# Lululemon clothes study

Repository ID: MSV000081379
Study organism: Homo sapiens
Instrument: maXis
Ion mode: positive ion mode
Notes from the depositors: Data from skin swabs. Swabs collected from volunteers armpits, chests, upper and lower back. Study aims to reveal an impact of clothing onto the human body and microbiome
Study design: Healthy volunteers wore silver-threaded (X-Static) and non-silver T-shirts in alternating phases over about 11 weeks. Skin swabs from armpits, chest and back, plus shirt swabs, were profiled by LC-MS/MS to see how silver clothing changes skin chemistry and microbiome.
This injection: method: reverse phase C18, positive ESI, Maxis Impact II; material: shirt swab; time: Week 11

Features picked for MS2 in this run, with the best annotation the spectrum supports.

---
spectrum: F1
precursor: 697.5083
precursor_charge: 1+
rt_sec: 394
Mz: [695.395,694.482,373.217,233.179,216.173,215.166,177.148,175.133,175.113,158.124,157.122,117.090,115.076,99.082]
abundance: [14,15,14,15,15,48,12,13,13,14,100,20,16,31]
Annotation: Ion formula C36H73O12+; adduct and structure open. Another ion of the same compound would help confirm this.
Assigned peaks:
  m/z 215.166 C12H23O3+
  m/z 177.148 C9H21O3+
  m/z 175.133 C9H19O3+
  m/z 175.113 C12H15O+
  m/z 157.122 C9H17O2+
  m/z 117.090 C6H13O2+
  m/z 115.076 C6H11O2+
  m/z 99.082 C6H11O+

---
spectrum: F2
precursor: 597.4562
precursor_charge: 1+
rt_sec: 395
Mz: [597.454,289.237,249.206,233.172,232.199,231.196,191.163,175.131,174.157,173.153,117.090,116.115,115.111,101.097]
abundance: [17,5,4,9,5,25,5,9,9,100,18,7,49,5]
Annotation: Ion formula C31H65O10+; adduct and structure open. Class: Organooxygen compounds.
Assigned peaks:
  m/z 597.454 C31H65O10+ precursor
  m/z 289.237 C16H33O4+
  m/z 249.206 C13H29O4+
  m/z 233.172 C12H25O4+
  m/z 231.196 C13H27O3+
  m/z 191.163 C10H23O3+
  m/z 175.131 C9H19O3+
  m/z 173.153 C10H21O2+
  m/z 117.090 C6H13O2+
  m/z 115.111 C7H15O+
  m/z 101.097 C6H13O+

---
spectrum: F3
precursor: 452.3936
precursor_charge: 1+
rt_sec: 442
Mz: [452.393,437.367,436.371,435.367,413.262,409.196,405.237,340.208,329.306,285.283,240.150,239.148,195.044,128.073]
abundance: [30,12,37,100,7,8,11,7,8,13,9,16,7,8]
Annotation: Ion formula C24H54NO6+; adduct and structure open. Another ion of the same compound would help confirm this.
Assigned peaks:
  m/z 452.393 C24H54NO6+ precursor
  m/z 435.367 C24H51O6+ (NH3 lost)
  m/z 239.148 C10H23O6+

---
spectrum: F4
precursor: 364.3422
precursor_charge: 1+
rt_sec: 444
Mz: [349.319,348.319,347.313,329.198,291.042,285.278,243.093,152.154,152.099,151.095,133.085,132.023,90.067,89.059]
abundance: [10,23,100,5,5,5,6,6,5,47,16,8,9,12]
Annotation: Ion C20H46NO4+, likely [M+NH4]+ of C20H42O4; structure open. Class: Organooxygen compounds.
Assigned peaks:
  m/z 347.313 C20H43O4+ (NH3 lost)
  m/z 285.278 C18H37O2+ (C2H9NO2 lost)
  m/z 151.095 C6H15O4+
Possible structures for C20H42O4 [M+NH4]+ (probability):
  2-[2-(2-tetradecoxyethoxy)ethoxy]ethanol, CCCCCCCCCCCCCCOCCOCCOCCO: 47%
  none of these: 53%
